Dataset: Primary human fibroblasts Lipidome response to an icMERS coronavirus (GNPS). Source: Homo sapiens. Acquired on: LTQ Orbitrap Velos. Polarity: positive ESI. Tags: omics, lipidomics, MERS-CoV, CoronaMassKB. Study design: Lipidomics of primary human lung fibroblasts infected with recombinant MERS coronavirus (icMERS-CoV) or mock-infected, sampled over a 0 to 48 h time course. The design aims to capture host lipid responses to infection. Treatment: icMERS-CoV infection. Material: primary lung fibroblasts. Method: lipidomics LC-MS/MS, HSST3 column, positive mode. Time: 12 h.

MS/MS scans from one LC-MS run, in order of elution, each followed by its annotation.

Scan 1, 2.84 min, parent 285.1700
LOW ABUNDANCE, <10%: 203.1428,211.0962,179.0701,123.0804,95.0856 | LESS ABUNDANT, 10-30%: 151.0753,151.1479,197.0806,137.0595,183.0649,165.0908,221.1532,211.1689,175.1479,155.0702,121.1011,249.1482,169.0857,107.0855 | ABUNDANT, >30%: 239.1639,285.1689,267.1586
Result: Ion C15H25O5+, likely [M+H]+ of C15H24O5; structure open. Estimated probability 0.95.
Fragment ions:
m/z 285.1689 precursor
m/z 267.1586 C15H23O4+
m/z 249.1482 C15H21O3+
m/z 239.1639 C14H23O3+
m/z 221.1532 C14H21O2+
m/z 211.1689 C13H23O2+
m/z 211.0962 C11H15O4+
m/z 203.1428 C14H19O+
m/z 197.0806 C10H13O4+
m/z 183.0649 C9H11O4+
m/z 175.1479 C13H19+
m/z 169.0857 C9H13O3+
m/z 165.0908 C10H13O2+
m/z 155.0702 C8H11O3+
m/z 151.1479 C11H19+
m/z 151.0753 C9H11O2+
m/z 137.0595 C8H9O2+
m/z 123.0804 C8H11O+
m/z 121.1011 C9H13+
m/z 107.0855 C8H11+
m/z 95.0856 C7H11+
Possible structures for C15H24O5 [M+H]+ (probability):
CCCCC(C)CCCC1=C(O)C(CC(=O)O)OC1=O: 0.10
none of these: 0.90

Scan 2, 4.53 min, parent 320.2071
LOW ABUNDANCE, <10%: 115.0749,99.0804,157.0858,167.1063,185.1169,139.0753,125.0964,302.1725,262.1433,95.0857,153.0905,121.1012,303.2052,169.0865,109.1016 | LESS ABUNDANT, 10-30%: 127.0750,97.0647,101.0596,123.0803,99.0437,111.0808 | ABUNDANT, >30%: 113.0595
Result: Ion C15H30NO6+, likely [M+NH4]+ of C15H26O6; structure open. Estimated probability 0.94.
Fragment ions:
m/z 185.1169 C10H17O3+
m/z 169.0865 C9H13O3+
m/z 167.1063 C10H15O2+
m/z 157.0858 C8H13O3+
m/z 153.0905 C9H13O2+
m/z 139.0753 C8H11O2+
m/z 127.0750 C7H11O2+
m/z 125.0964 C8H13O+
m/z 123.0803 C8H11O+
m/z 121.1012 C9H13+
m/z 115.0749 C6H11O2+
m/z 113.0595 C6H9O2+
m/z 111.0808 C7H11O+
m/z 109.1016 C8H13+
m/z 101.0596 C5H9O2+
m/z 99.0804 C6H11O+
m/z 99.0437 C5H7O2+
m/z 97.0647 C6H9O+
m/z 95.0857 C7H11+
Possible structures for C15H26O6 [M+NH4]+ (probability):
CC1(C)OCC(C2OC(C)(C)OC2C2COC(C)(C)O2)O1: 0.21
none of these: 0.79

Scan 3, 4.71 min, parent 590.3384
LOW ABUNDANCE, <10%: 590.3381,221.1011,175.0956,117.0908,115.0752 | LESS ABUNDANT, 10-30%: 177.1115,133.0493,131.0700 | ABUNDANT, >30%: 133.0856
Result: Ion C25H52NO14+, likely [M+NH4]+ of C25H48O14; structure open. Estimated probability 0.96.
Fragment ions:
m/z 590.3381 precursor
m/z 221.1011 C9H17O6+
m/z 177.1115 C8H17O4+
m/z 175.0956 C8H15O4+
m/z 133.0856 C6H13O3+
m/z 133.0493 C5H9O4+
m/z 131.0700 C6H11O3+
m/z 117.0908 C6H13O2+
m/z 115.0752 C6H11O2+
Possible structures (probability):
C=COCCOCCOCCOCCOCCOCCOCCOCCOCCOCCOCCOC(=O)O as [M+NH4]+ (in silico): 0.07
NCCOCCOCCOCCOCCOCCOCCOCCOCCOCCOCCOCCOC(=O)O as [M+H]+: 0.06
C=COC(=O)OCCOCCOCCOCCOCCOCCOCCOCCOCCOCCOCCO as [M+NH4]+ (in silico): 0.04
none of these: 0.83

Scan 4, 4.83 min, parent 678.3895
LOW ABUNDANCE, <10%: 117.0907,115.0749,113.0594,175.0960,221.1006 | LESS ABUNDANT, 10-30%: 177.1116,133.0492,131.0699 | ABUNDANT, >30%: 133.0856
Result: Ion C29H60NO16+, likely [M+NH4]+ of C29H56O16; structure open. Estimated probability 0.92.
Fragment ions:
m/z 221.1006 C9H17O6+
m/z 177.1116 C8H17O4+
m/z 175.0960 C8H15O4+
m/z 133.0856 C6H13O3+
m/z 133.0492 C5H9O4+
m/z 131.0699 C6H11O3+
m/z 117.0907 C6H13O2+
m/z 115.0749 C6H11O2+
m/z 113.0594 C6H9O2+
Possible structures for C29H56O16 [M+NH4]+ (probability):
C=COCCOCCOCCOCCOCCOCCOCCOCCOCCOCCOCCOCCOCCOC(=O)O (in silico): 0.07
CC(C)(C)OC(=O)COCCOCCOCCOCCOCCOCCOCCOCCOCCOCCOCCOC(=O)O (in silico): 0.05
none of these: 0.88

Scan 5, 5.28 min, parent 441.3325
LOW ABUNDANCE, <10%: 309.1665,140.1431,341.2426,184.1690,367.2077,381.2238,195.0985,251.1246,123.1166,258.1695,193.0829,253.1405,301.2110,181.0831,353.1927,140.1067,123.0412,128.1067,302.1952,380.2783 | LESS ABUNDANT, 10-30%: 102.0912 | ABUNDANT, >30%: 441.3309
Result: Ion C24H45N2O5+, likely [M+H]+ of C24H44N2O5; structure open. Estimated probability 0.91.
Fragment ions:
m/z 441.3309 precursor
m/z 380.2783 C22H38NO4+
m/z 341.2426 C18H33N2O4+
m/z 302.1952 C15H28NO5+
m/z 301.2110 C15H29N2O4+
m/z 258.1695 C13H24NO4+
m/z 195.0985 C6H15N2O5+
m/z 193.0829 C6H13N2O5+
m/z 184.1690 C11H22NO+
m/z 140.1431 C9H18N+
m/z 140.1067 C8H14NO+
m/z 128.1067 C7H14NO+
m/z 123.1166 C9H15+
m/z 102.0912 C5H12NO+

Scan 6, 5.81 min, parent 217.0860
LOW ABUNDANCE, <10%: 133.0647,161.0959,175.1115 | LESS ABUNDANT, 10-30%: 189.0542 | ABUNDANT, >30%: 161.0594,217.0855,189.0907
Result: Composition C13H13O3+; not identified further. Estimated probability 1.00.
Fragment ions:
m/z 217.0855 precursor
m/z 189.0907 C12H13O2+
m/z 189.0542 C11H9O3+
m/z 161.0959 C11H13O+
m/z 161.0594 C10H9O2+
m/z 133.0647 C9H9O+

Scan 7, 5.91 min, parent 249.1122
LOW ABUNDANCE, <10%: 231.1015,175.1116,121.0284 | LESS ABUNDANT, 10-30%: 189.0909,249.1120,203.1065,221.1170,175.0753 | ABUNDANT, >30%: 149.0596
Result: Composition C14H17O4+; not identified further. Estimated probability 1.00.
Fragment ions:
m/z 249.1120 precursor
m/z 231.1015 C14H15O3+
m/z 221.1170 C13H17O3+
m/z 203.1065 C13H15O2+
m/z 189.0909 C12H13O2+
m/z 175.1116 C12H15O+
m/z 175.0753 C11H11O2+
m/z 149.0596 C9H9O2+
m/z 121.0284 C7H5O2+

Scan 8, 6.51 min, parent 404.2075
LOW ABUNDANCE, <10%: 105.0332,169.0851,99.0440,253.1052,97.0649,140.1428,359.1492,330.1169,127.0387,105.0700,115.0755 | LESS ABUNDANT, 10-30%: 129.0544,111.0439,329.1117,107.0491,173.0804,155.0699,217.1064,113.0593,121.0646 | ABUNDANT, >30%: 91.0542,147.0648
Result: Composition C22H30NO6+; not identified further. Estimated probability 0.94.
Fragment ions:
m/z 359.1492 C20H23O6+
m/z 253.1052 C13H17O5+
m/z 217.1064 C10H17O5+
m/z 173.0804 C8H13O4+
m/z 169.0851 C9H13O3+
m/z 155.0699 C8H11O3+
m/z 147.0648 C6H11O4+
m/z 129.0544 C6H9O3+
m/z 127.0387 C6H7O3+
m/z 121.0646 C8H9O+
m/z 115.0755 C6H11O2+
m/z 113.0593 C6H9O2+
m/z 111.0439 C6H7O2+
m/z 107.0491 C7H7O+
m/z 105.0700 C8H9+
m/z 105.0332 C7H5O+
m/z 99.0440 C5H7O2+
m/z 97.0649 C6H9O+
m/z 91.0542 C7H7+

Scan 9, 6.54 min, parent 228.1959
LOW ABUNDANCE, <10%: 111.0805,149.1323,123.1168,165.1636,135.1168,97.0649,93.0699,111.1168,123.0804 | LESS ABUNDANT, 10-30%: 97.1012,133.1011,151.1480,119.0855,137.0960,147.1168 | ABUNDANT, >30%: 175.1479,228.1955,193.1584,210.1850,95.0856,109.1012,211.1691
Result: Composition C13H26NO2+; not identified further. Estimated probability 1.00.
Fragment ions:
m/z 228.1955 precursor
m/z 211.1691 C13H23O2+
m/z 210.1850 C13H24NO+
m/z 193.1584 C13H21O+
m/z 175.1479 C13H19+
m/z 165.1636 C12H21+
m/z 151.1480 C11H19+
m/z 149.1323 C11H17+
m/z 147.1168 C11H15+
m/z 135.1168 C10H15+
m/z 133.1011 C10H13+
m/z 123.1168 C9H15+
m/z 123.0804 C8H11O+
m/z 119.0855 C9H11+
m/z 111.1168 C8H15+
m/z 111.0805 C7H11O+
m/z 109.1012 C8H13+
m/z 97.1012 C7H13+
m/z 97.0649 C6H9O+
m/z 95.0856 C7H11+
m/z 93.0699 C7H9+

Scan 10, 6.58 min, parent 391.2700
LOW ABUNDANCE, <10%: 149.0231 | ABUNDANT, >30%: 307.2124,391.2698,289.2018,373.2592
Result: Ion C21H35N4O3+, likely [M+H]+ of C21H34N4O3; structure open. Estimated probability 0.93.
Fragment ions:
m/z 391.2698 precursor
m/z 373.2592 C21H33N4O2+
m/z 307.2124 C16H27N4O2+
m/z 289.2018 C16H25N4O+
m/z 149.0231 C8H5O3+
Possible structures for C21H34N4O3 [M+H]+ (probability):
CCCCC(=O)Nc1cc(NC(=O)CCCC)c(NC(=O)CCCC)cc1N (in silico): 0.13
CC(C)(C)C(=O)Nc1cc(NC(=O)C(C)(C)C)c(NC(=O)C(C)(C)C)cc1N (in silico): 0.05
none of these: 0.82

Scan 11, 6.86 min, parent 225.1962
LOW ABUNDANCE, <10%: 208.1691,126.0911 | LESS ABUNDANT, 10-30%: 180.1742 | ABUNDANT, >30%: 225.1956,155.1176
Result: Ion C13H25N2O+, likely [M+H]+ of C13H24N2O; structure open. Estimated probability 0.80.
Fragment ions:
m/z 225.1956 precursor
m/z 208.1691 C13H22NO+
m/z 180.1742 C12H22N+
m/z 155.1176 C8H15N2O+
m/z 126.0911 C7H12NO+

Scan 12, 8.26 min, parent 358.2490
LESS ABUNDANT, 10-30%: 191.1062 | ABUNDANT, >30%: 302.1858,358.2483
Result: Ion C21H32N3O2+, likely [M+H]+ of C21H31N3O2; structure open. Estimated probability 0.96.
Fragment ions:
m/z 358.2483 precursor
m/z 302.1858 C17H24N3O2+
m/z 191.1062 C12H15O2+

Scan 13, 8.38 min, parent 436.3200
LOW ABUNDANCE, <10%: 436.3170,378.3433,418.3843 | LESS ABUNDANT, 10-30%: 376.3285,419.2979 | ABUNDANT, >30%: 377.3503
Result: No annotation.

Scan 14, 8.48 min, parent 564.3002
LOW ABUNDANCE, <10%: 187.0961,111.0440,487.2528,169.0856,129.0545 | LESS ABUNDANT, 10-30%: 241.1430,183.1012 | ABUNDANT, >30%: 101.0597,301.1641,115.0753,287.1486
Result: Ion C26H46NO12+, likely [M+NH4]+ of C26H42O12; structure open. Estimated probability 0.95.
Fragment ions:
m/z 487.2528 C24H39O10+
m/z 301.1641 C15H25O6+
m/z 287.1486 C14H23O6+
m/z 241.1430 C13H21O4+
m/z 187.0961 C9H15O4+
m/z 183.1012 C10H15O3+
m/z 169.0856 C9H13O3+
m/z 129.0545 C6H9O3+
m/z 115.0753 C6H11O2+
m/z 111.0440 C6H7O2+
m/z 101.0597 C5H9O2+

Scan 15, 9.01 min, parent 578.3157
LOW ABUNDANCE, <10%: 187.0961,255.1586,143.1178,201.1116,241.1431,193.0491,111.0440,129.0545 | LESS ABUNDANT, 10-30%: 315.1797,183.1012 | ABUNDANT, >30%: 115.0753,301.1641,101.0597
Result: Ion C27H48NO12+, likely [M+NH4]+ of C27H44O12; structure open. Class: Carboxylic acids and derivatives. Estimated probability 0.95.
Fragment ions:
m/z 315.1797 C16H27O6+
m/z 301.1641 C15H25O6+
m/z 255.1586 C14H23O4+
m/z 241.1431 C13H21O4+
m/z 201.1116 C10H17O4+
m/z 193.0491 C10H9O4+
m/z 187.0961 C9H15O4+
m/z 183.1012 C10H15O3+
m/z 129.0545 C6H9O3+
m/z 115.0753 C6H11O2+
m/z 111.0440 C6H7O2+
m/z 101.0597 C5H9O2+

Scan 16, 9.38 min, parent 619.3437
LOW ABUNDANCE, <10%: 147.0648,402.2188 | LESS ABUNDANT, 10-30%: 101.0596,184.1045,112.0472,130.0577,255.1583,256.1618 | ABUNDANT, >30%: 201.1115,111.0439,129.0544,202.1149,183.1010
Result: Unassigned.

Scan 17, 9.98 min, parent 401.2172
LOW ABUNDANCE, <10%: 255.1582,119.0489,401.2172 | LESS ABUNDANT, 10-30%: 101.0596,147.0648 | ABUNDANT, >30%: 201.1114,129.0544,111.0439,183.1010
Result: Composition C20H33O8+; not identified further. Class: Carboxylic acids and derivatives. Estimated probability 1.00.
Fragment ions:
m/z 401.2172 precursor
m/z 255.1582 C14H23O4+
m/z 201.1114 C10H17O4+
m/z 183.1010 C10H15O3+
m/z 147.0648 C6H11O4+
m/z 129.0544 C6H9O3+
m/z 119.0489 C8H7O+
m/z 111.0439 C6H7O2+
m/z 101.0596 C5H9O2+

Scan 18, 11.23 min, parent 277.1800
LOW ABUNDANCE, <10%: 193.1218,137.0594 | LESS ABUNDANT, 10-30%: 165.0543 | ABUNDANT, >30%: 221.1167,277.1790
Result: Composition C17H25O3+; not identified further. Estimated probability 1.00.
Fragment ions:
m/z 277.1790 precursor
m/z 221.1167 C13H17O3+
m/z 193.1218 C12H17O2+
m/z 165.0543 C9H9O3+
m/z 137.0594 C8H9O2+

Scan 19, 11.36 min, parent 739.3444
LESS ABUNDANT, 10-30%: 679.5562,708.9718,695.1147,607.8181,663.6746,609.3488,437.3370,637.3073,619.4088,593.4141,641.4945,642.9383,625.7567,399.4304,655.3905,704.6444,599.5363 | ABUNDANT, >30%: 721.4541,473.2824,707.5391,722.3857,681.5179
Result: Unknown.

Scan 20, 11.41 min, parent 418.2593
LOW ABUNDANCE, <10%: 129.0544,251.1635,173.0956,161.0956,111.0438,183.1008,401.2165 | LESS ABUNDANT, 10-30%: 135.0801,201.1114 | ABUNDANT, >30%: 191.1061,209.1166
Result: Ion C24H36NO5+, likely [M+NH4]+ of C24H32O5; structure open. Estimated probability 0.96.
Fragment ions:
m/z 251.1635 C15H23O3+
m/z 209.1166 C12H17O3+
m/z 201.1114 C10H17O4+
m/z 191.1061 C12H15O2+
m/z 183.1008 C10H15O3+
m/z 173.0956 C12H13O+
m/z 161.0956 C11H13O+
m/z 135.0801 C9H11O+
m/z 129.0544 C6H9O3+
m/z 111.0438 C6H7O2+
Possible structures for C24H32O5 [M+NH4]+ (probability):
CC(C)OCC(O)COc1ccc(C(C)(C)c2ccc(OCC3CO3)cc2)cc1 (in silico): 0.17
CCCOCC(O)COc1ccc(C(C)(C)c2ccc(OCC3CO3)cc2)cc1: 0.15
none of these: 0.68
